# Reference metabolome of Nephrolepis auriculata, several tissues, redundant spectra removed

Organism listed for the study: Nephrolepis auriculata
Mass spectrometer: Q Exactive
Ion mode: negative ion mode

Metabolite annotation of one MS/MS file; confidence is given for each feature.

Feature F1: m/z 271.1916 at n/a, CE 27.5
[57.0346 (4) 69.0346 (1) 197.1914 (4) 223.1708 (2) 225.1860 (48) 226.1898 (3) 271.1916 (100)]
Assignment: Composition C15H27O4-; not identified further.
Annotated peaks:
  m/z 271.1916 C15H27O4- precursor
  m/z 225.1860 C14H25O2- (loss of CH2O2)
  m/z 223.1708 C14H23O2- (loss of CH4O2)
  m/z 197.1914 C13H25O- (loss of C2H2O3)
  m/z 57.0346 C3H5O-

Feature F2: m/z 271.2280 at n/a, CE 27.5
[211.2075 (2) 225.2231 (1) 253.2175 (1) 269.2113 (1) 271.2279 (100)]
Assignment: Composition C16H31O3-; not identified further.
Annotated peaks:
  m/z 271.2279 C16H31O3- precursor
  m/z 253.2175 C16H29O2- (loss of H2O)
  m/z 225.2231 C15H29O- (loss of CH2O2)
  m/z 211.2075 C14H27O- (loss of C2H4O2)

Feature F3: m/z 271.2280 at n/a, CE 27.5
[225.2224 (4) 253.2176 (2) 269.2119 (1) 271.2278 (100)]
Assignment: Composition C16H31O3-; not identified further. Likely class: Fatty Acyls.
Annotated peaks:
  m/z 271.2278 C16H31O3- precursor
  m/z 253.2176 C16H29O2- (loss of H2O)
  m/z 225.2224 C15H29O- (loss of CH2O2)

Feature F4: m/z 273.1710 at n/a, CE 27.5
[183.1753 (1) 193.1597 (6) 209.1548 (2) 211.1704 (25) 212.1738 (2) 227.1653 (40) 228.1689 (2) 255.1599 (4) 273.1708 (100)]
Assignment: Composition C14H25O5-; not identified further.
Annotated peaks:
  m/z 273.1708 C14H25O5- precursor
  m/z 227.1653 C13H23O3- (loss of CH2O2)
  m/z 211.1704 C13H23O2- (loss of CH2O3)
  m/z 209.1548 C13H21O2- (loss of CH2O2 + H2O)
  m/z 193.1597 C13H21O- (loss of CH4O4)

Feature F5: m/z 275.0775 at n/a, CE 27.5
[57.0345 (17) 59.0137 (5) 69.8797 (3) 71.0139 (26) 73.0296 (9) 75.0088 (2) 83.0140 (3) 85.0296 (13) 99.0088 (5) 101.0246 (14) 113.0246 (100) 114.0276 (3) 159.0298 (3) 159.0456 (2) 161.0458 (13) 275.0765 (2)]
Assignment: C11H15O8-; most likely C11H16O8 as [M-H]-. No structure assigned.
Annotated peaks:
  m/z 275.0765 C11H15O8- precursor
  m/z 161.0458 C6H9O5-
  m/z 113.0246 C5H5O3-
  m/z 101.0246 C4H5O3-
  m/z 99.0088 C4H3O3-
  m/z 85.0296 C4H5O2-
  m/z 73.0296 C3H5O2-
  m/z 71.0139 C3H3O2-
  m/z 59.0137 C2H3O2-
  m/z 57.0345 C3H5O-
